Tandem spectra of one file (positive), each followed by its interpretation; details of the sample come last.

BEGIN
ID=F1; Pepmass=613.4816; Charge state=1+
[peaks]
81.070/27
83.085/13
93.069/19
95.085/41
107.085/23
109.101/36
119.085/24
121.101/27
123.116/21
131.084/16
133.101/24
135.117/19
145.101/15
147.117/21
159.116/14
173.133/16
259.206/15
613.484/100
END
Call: DG 36:6, C39H64O5, [M+H]+ (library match). Sum composition; the individual chains are not resolved. (diacylglycerol). Observed at 23.7 min.
Assigned peaks: 81.070: C6H9+; 83.085: C6H11+; 93.069: C7H9+; 95.085: C7H11+; 107.085: C8H11+; 109.101: C8H13+; 119.085: C9H11+; 121.101: C9H13+; 123.116: C9H15+; 133.101: C10H13+; 135.117: C10H15+; 145.101: C11H13+; 147.117: C11H15+; 159.116: C12H15+; 173.133: C13H17+; 259.206: C18H27O+; 613.484: C39H65O5+ (precursor)

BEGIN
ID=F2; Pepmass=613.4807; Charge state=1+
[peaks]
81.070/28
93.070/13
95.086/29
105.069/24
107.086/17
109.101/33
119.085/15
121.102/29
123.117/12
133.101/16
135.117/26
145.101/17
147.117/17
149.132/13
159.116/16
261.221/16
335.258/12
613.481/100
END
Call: Ion formula C39H65O5+; adduct and structure open. Likely class: Glycerolipids. Observed at 23.7 min.
Assigned peaks: 81.070: C6H9+; 93.070: C7H9+; 95.086: C7H11+; 105.069: C8H9+; 107.086: C8H11+; 109.101: C8H13+; 119.085: C9H11+; 121.102: C9H13+; 123.117: C9H15+; 133.101: C10H13+; 135.117: C10H15+; 145.101: C11H13+; 147.117: C11H15+; 149.132: C11H17+; 159.116: C12H15+; 261.221: C18H29O+; 335.258: C21H35O3+; 613.481: C39H65O5+ (precursor)

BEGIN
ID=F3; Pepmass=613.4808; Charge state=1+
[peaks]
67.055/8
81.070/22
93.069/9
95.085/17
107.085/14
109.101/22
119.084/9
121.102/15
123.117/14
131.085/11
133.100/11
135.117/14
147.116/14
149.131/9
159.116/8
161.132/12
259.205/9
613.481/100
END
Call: Ion C39H65O5+, likely [M+H]+ of C39H64O5; structure open. Likely class: Glycerolipids. Observed at 23.3 min.
Assigned peaks: 67.055: C5H7+; 81.070: C6H9+; 93.069: C7H9+; 95.085: C7H11+; 107.085: C8H11+; 109.101: C8H13+; 119.084: C9H11+; 121.102: C9H13+; 123.117: C9H15+; 131.085: C10H11+; 133.100: C10H13+; 135.117: C10H15+; 147.116: C11H15+; 159.116: C12H15+; 161.132: C12H17+; 259.205: C18H27O+; 613.481: C39H65O5+ (precursor)

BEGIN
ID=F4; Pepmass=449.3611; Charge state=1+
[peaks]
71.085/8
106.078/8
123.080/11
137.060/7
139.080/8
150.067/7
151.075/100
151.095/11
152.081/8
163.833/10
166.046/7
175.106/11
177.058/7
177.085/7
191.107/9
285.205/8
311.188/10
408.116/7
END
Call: Ion formula C28H49O4+; adduct and structure open. Observed at 23.2 min.
Assigned peaks: 71.085: C5H11+; 123.080: C8H11O+; 151.075: C9H11O2+; 151.095: C6H15O4+; 191.107: C12H15O2+; 285.205: C16H29O4+

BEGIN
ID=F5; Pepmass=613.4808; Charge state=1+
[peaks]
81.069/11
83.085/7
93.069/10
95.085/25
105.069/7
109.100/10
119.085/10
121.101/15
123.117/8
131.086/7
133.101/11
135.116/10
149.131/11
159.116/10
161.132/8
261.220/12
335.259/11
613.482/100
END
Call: Ion formula C39H65O5+; adduct and structure open. Likely class: Glycerolipids. Observed at 23.5 min.
Assigned peaks: 81.069: C6H9+; 83.085: C6H11+; 95.085: C7H11+; 105.069: C8H9+; 109.100: C8H13+; 119.085: C9H11+; 121.101: C9H13+; 123.117: C9H15+; 131.086: C10H11+; 133.101: C10H13+; 135.116: C10H15+; 149.131: C11H17+; 159.116: C12H15+; 161.132: C12H17+; 261.220: C18H29O+; 613.482: C39H65O5+ (precursor)

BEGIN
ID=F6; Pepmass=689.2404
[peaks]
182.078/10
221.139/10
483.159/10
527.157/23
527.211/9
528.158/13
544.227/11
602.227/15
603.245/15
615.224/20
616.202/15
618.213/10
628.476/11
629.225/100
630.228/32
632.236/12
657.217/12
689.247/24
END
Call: Unassigned. Observed at 21.6 min.

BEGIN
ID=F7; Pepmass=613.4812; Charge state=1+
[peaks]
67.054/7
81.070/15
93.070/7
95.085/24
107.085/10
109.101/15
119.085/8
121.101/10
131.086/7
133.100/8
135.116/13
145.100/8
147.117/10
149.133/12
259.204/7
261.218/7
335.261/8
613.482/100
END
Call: Ion C39H65O5+, likely [M+H]+ of C39H64O5; structure open. Likely class: Glycerolipids. Observed at 23.3 min.
Assigned peaks: 67.054: C5H7+; 81.070: C6H9+; 93.070: C7H9+; 95.085: C7H11+; 107.085: C8H11+; 109.101: C8H13+; 119.085: C9H11+; 121.101: C9H13+; 131.086: C10H11+; 135.116: C10H15+; 145.100: C11H13+; 147.117: C11H15+; 149.133: C11H17+; 259.204: C18H27O+; 613.482: C39H65O5+ (precursor)

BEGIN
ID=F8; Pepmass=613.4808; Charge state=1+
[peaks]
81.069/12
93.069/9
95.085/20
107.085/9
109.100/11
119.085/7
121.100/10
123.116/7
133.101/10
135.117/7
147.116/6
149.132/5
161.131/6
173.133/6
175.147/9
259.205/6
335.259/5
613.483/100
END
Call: Ion formula C39H65O5+; adduct and structure open. Likely class: Glycerolipids. Observed at 23.5 min.
Assigned peaks: 81.069: C6H9+; 93.069: C7H9+; 95.085: C7H11+; 107.085: C8H11+; 109.100: C8H13+; 119.085: C9H11+; 121.100: C9H13+; 123.116: C9H15+; 133.101: C10H13+; 135.117: C10H15+; 147.116: C11H15+; 149.132: C11H17+; 161.131: C12H17+; 175.147: C13H19+; 259.205: C18H27O+; 613.483: C39H65O5+ (precursor)

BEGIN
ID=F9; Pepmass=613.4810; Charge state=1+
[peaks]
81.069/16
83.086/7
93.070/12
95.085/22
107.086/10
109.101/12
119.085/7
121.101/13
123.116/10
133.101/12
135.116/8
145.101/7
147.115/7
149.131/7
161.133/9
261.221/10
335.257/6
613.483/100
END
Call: Ion C39H65O5+, likely [M+H]+ of C39H64O5; structure open. Likely class: Glycerolipids. Observed at 23.3 min.
Assigned peaks: 81.069: C6H9+; 83.086: C6H11+; 93.070: C7H9+; 95.085: C7H11+; 109.101: C8H13+; 119.085: C9H11+; 121.101: C9H13+; 123.116: C9H15+; 133.101: C10H13+; 135.116: C10H15+; 145.101: C11H13+; 149.131: C11H17+; 161.133: C12H17+; 261.221: C18H29O+; 335.257: C21H35O3+; 613.483: C39H65O5+ (precursor)

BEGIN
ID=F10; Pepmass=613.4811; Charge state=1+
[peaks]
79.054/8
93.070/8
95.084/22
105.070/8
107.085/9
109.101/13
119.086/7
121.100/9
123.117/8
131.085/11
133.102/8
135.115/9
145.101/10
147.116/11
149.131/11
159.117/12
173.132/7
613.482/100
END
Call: Ion C39H65O5+, likely [M+H]+ of C39H64O5; structure open. Likely class: Glycerolipids. Observed at 23.3 min.
Assigned peaks: 79.054: C6H7+; 93.070: C7H9+; 95.084: C7H11+; 105.070: C8H9+; 107.085: C8H11+; 109.101: C8H13+; 119.086: C9H11+; 121.100: C9H13+; 123.117: C9H15+; 131.085: C10H11+; 133.102: C10H13+; 145.101: C11H13+; 147.116: C11H15+; 149.131: C11H17+; 159.117: C12H15+; 173.132: C13H17+; 613.482: C39H65O5+ (precursor)

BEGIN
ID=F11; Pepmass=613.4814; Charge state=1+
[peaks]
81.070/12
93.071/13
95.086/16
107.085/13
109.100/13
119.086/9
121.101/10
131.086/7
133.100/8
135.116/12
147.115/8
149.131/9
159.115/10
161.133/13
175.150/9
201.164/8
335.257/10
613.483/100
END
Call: Best ion formula, uncertain: C39H65O5+. Observed at 23.1 min.
Assigned peaks: 81.070: C6H9+; 93.071: C7H9+; 95.086: C7H11+; 107.085: C8H11+; 109.100: C8H13+; 119.086: C9H11+; 121.101: C9H13+; 135.116: C10H15+; 147.115: C11H15+; 161.133: C12H17+; 201.164: C15H21+; 335.257: C21H35O3+; 613.483: C39H65O5+ (precursor)

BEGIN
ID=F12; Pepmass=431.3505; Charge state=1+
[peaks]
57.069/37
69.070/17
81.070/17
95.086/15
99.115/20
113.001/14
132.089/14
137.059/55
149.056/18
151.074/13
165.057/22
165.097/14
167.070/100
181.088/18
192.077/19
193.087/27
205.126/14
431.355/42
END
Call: Ion formula C28H47O3+; adduct and structure open. Observed at 23.8 min.
Assigned peaks: 57.069: C4H9+; 69.070: C5H9+; 81.070: C6H9+; 95.086: C7H11+; 137.059: C8H9O2+; 151.074: C9H11O2+; 167.070: C9H11O3+; 192.077: C11H12O3+•; 431.355: C28H47O3+ (precursor)

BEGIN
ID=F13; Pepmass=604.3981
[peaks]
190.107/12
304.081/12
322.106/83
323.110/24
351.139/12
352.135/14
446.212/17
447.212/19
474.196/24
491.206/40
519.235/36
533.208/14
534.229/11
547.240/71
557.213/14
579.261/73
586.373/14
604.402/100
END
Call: No confident match or formula. Observed at 23.0 min.

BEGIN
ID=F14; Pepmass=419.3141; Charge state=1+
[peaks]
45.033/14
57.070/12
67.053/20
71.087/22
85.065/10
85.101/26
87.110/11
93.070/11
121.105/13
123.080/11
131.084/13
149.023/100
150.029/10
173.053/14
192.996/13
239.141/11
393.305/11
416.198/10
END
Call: Ion formula C26H43O4+; adduct and structure open. Observed at 23.5 min.
Structure candidates for C26H42O4 [M+H]+, most likely first: Diisononyl phthalate, CC(C)CCCCCCOC(=O)c1ccccc1C(=O)OCCCCCCC(C)C 9%; Octyl decyl phthalate, CCCCCCCCCCOC(=O)c1ccccc1C(=O)OCCCCCCCC 6%; something else 85%
Assigned peaks: 45.033: C2H5O+; 57.070: C4H9+; 85.065: C5H9O+; 85.101: C6H13+; 93.070: C7H9+; 123.080: C8H11O+; 131.084: C10H11+; 149.023: C8H5O3+

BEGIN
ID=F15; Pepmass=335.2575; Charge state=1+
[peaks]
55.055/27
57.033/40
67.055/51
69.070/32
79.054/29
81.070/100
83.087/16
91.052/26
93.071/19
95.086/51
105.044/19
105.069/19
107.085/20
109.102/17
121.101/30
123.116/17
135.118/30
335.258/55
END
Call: Ion formula C21H35O3+; adduct and structure open. Observed at 23.9 min.
Assigned peaks: 55.055: C4H7+; 57.033: C3H5O+; 67.055: C5H7+; 69.070: C5H9+; 79.054: C6H7+; 81.070: C6H9+; 95.086: C7H11+; 107.085: C8H11+; 121.101: C9H13+; 123.116: C9H15+; 335.258: C21H35O3+ (precursor)

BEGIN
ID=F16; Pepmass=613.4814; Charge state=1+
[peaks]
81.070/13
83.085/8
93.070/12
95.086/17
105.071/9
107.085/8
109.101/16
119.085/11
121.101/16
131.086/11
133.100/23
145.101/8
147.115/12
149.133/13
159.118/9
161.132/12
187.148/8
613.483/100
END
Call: Ion C39H65O5+, likely [M+H]+ of C39H64O5; structure open. Likely class: Glycerolipids. Observed at 23.1 min.
Assigned peaks: 81.070: C6H9+; 83.085: C6H11+; 93.070: C7H9+; 95.086: C7H11+; 107.085: C8H11+; 109.101: C8H13+; 119.085: C9H11+; 121.101: C9H13+; 131.086: C10H11+; 133.100: C10H13+; 145.101: C11H13+; 149.133: C11H17+; 161.132: C12H17+; 187.148: C14H19+; 613.483: C39H65O5+ (precursor)

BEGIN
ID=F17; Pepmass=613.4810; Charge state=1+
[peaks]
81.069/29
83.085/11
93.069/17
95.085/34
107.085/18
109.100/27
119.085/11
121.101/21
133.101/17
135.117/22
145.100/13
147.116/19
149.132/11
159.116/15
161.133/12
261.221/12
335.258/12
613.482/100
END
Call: Ion formula C39H65O5+; adduct and structure open. Observed at 23.9 min.
Assigned peaks: 81.069: C6H9+; 83.085: C6H11+; 93.069: C7H9+; 95.085: C7H11+; 107.085: C8H11+; 109.100: C8H13+; 119.085: C9H11+; 121.101: C9H13+; 133.101: C10H13+; 135.117: C10H15+; 145.100: C11H13+; 147.116: C11H15+; 149.132: C11H17+; 159.116: C12H15+; 161.133: C12H17+; 261.221: C18H29O+; 335.258: C21H35O3+; 613.482: C39H65O5+ (precursor)

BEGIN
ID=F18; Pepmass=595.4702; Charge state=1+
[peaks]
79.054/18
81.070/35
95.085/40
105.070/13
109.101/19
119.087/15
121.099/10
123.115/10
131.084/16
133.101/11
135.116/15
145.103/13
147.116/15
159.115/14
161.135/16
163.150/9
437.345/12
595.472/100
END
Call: Ion formula C39H63O4+; adduct and structure open. Observed at 23.7 min.
Assigned peaks: 79.054: C6H7+; 81.070: C6H9+; 95.085: C7H11+; 105.070: C8H9+; 109.101: C8H13+; 131.084: C10H11+; 133.101: C10H13+; 135.116: C10H15+; 147.116: C11H15+; 595.472: C39H63O4+ (precursor)

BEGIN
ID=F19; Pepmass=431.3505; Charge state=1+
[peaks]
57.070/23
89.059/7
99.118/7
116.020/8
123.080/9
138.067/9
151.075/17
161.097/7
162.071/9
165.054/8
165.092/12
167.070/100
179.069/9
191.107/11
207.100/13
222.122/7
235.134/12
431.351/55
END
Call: Ion formula C28H47O3+; adduct and structure open. Observed at 23.4 min.
Assigned peaks: 57.070: C4H9+; 123.080: C8H11O+; 151.075: C9H11O2+; 165.054: C9H9O3+; 167.070: C9H11O3+; 191.107: C12H15O2+; 207.100: C12H15O3+; 431.351: C28H47O3+ (precursor)

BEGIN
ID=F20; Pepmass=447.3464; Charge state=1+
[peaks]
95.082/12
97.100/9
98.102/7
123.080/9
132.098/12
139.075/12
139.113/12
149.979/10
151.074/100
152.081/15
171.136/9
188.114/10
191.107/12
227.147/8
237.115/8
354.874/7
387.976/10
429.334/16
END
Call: Ion formula C28H47O4+; adduct and structure open. Likely class: Prenol lipids. Observed at 21.8 min.
Structure candidates for C28H46O4 [M+H]+, most likely first: 13'-Carboxy-gamma-tocopherol, Cc1c(O)cc2c(c1C)OC(C)(CCCC(C)CCCC(C)CCCC(C)C(=O)O)CC2 15%; something else 85%
Assigned peaks: 97.100: C7H13+; 123.080: C8H11O+; 139.075: C8H11O2+; 151.074: C9H11O2+; 191.107: C12H15O2+; 429.334: C28H45O3+ (loss of H2O)

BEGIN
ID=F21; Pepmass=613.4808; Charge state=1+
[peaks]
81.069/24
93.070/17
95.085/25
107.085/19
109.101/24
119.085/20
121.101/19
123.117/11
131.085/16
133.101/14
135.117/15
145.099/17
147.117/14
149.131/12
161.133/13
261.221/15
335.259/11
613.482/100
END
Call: Ion formula C39H65O5+; adduct and structure open. Observed at 23.7 min.
Assigned peaks: 81.069: C6H9+; 93.070: C7H9+; 95.085: C7H11+; 107.085: C8H11+; 109.101: C8H13+; 119.085: C9H11+; 121.101: C9H13+; 123.117: C9H15+; 131.085: C10H11+; 133.101: C10H13+; 135.117: C10H15+; 149.131: C11H17+; 261.221: C18H29O+; 613.482: C39H65O5+ (precursor)

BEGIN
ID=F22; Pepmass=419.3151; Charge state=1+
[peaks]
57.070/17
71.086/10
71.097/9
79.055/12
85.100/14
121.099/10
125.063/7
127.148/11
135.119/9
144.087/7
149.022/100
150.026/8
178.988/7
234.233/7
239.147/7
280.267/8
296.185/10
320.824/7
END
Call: Ion formula C26H43O4+; adduct and structure open. Likely class: Benzene and substituted derivatives. Observed at 23.4 min.
Structure candidates for C26H42O4 [M+H]+, most likely first: Diisononyl phthalate, CC(C)CCCCCCOC(=O)c1ccccc1C(=O)OCCCCCCC(C)C 8%; Octyl decyl phthalate, CCCCCCCCCCOC(=O)c1ccccc1C(=O)OCCCCCCCC 4%; something else 88%
Assigned peaks: 57.070: C4H9+; 71.086: C5H11+; 127.148: C9H19+; 149.022: C8H5O3+

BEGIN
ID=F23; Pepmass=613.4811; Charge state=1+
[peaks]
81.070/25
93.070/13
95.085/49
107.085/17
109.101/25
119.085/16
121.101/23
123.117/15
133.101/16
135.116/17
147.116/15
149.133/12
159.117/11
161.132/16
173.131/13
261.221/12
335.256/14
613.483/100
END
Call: Ion formula C39H65O5+; adduct and structure open. Likely class: Glycerolipids. Observed at 23.9 min.
Assigned peaks: 81.070: C6H9+; 93.070: C7H9+; 95.085: C7H11+; 107.085: C8H11+; 109.101: C8H13+; 119.085: C9H11+; 121.101: C9H13+; 123.117: C9H15+; 133.101: C10H13+; 135.116: C10H15+; 147.116: C11H15+; 149.133: C11H17+; 159.117: C12H15+; 161.132: C12H17+; 173.131: C13H17+; 261.221: C18H29O+; 335.256: C21H35O3+; 613.483: C39H65O5+ (precursor)

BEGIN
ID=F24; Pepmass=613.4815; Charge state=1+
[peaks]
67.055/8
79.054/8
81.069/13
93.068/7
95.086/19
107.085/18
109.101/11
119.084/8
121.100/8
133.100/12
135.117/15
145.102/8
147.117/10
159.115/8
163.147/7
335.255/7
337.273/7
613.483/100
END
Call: Ion C39H65O5+, likely [M+H]+ of C39H64O5; structure open. Likely class: Glycerolipids. Observed at 23.1 min.
Assigned peaks: 67.055: C5H7+; 79.054: C6H7+; 81.069: C6H9+; 95.086: C7H11+; 107.085: C8H11+; 109.101: C8H13+; 119.084: C9H11+; 121.100: C9H13+; 133.100: C10H13+; 135.117: C10H15+; 147.117: C11H15+; 163.147: C12H19+; 335.255: C21H35O3+; 337.273: C21H37O3+; 613.483: C39H65O5+ (precursor)

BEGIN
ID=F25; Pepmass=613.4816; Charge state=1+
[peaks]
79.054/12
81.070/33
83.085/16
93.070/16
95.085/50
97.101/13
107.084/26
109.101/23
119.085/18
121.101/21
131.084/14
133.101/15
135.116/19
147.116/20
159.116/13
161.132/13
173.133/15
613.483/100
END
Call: Ion formula C39H65O5+; adduct and structure open. Likely class: Glycerolipids. Observed at 23.7 min.
Assigned peaks: 79.054: C6H7+; 81.070: C6H9+; 83.085: C6H11+; 93.070: C7H9+; 95.085: C7H11+; 97.101: C7H13+; 107.084: C8H11+; 109.101: C8H13+; 119.085: C9H11+; 121.101: C9H13+; 131.084: C10H11+; 133.101: C10H13+; 135.116: C10H15+; 147.116: C11H15+; 159.116: C12H15+; 161.132: C12H17+; 613.483: C39H65O5+ (precursor)

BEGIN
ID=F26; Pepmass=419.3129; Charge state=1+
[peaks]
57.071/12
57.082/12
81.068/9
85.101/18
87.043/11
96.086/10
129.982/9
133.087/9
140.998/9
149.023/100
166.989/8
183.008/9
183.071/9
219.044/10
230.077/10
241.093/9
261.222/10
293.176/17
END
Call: Ion formula C26H43O4+; adduct and structure open. Likely class: Benzene and substituted derivatives. Observed at 23.6 min.
Structure candidates for C26H42O4 [M+H]+, most likely first: Diisononyl phthalate, CC(C)CCCCCCOC(=O)c1ccccc1C(=O)OCCCCCCC(C)C 25%; bis(4,5-dimethylheptyl) benzene-1,2-dicarboxylate, CCC(C)C(C)CCCOC(=O)c1ccccc1C(=O)OCCCC(C)C(C)CC 5%; Dinonyl phthalate, CCCCCCCCCOC(=O)c1ccccc1C(=O)OCCCCCCCCC 3%; something else 67%
Assigned peaks: 85.101: C6H13+; 87.043: C4H7O2+; 149.023: C8H5O3+

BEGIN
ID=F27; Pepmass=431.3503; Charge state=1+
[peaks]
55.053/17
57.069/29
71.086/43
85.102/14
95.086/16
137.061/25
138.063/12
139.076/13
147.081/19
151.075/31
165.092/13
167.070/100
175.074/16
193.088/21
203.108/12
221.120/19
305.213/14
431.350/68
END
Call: Ion formula C28H47O3+; adduct and structure open. Observed at 23.2 min.
Assigned peaks: 55.053: C4H7+; 57.069: C4H9+; 71.086: C5H11+; 95.086: C7H11+; 139.076: C8H11O2+; 147.081: C10H11O+; 151.075: C9H11O2+; 167.070: C9H11O3+; 175.074: C11H11O2+; 431.350: C28H47O3+ (precursor)

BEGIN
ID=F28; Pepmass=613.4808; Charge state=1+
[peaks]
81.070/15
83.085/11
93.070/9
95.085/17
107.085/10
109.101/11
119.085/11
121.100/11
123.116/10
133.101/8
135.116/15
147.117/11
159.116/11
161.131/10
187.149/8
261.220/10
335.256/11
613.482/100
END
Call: Ion C39H65O5+, likely [M+H]+ of C39H64O5; structure open. Likely class: Glycerolipids. Observed at 23.3 min.
Assigned peaks: 81.070: C6H9+; 83.085: C6H11+; 93.070: C7H9+; 95.085: C7H11+; 107.085: C8H11+; 109.101: C8H13+; 119.085: C9H11+; 123.116: C9H15+; 133.101: C10H13+; 135.116: C10H15+; 147.117: C11H15+; 159.116: C12H15+; 261.220: C18H29O+; 335.256: C21H35O3+; 613.482: C39H65O5+ (precursor)

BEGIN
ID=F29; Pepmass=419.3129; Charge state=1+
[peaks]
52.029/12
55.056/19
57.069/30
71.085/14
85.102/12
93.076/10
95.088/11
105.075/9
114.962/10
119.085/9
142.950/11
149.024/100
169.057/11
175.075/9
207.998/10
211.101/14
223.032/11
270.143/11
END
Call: Ion formula C26H43O4+; adduct and structure open. Likely class: Benzene and substituted derivatives. Observed at 23.7 min.
Structure candidates for C26H42O4 [M+H]+, most likely first: Diisononyl phthalate, CC(C)CCCCCCOC(=O)c1ccccc1C(=O)OCCCCCCC(C)C 10%; Octyl decyl phthalate, CCCCCCCCCCOC(=O)c1ccccc1C(=O)OCCCCCCCC 4%; something else 86%
Assigned peaks: 57.069: C4H9+; 71.085: C5H11+; 119.085: C9H11+; 149.024: C8H5O3+; 175.075: C11H11O2+

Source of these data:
Organism or sample type: Nepenthes x ventrata
Mass spectrometer: Bruker Daltonics maXis series
Material: leaf blade
Method: concentrated injection, positive mode
Treatment: fed Drosophila melanogaster
Time: 72 h
Extract: polar (methanol buffer)
Data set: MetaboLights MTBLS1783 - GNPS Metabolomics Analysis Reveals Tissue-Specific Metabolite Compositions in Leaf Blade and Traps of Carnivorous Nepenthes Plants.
Tags: GNPS Metabolomics MetaboLights
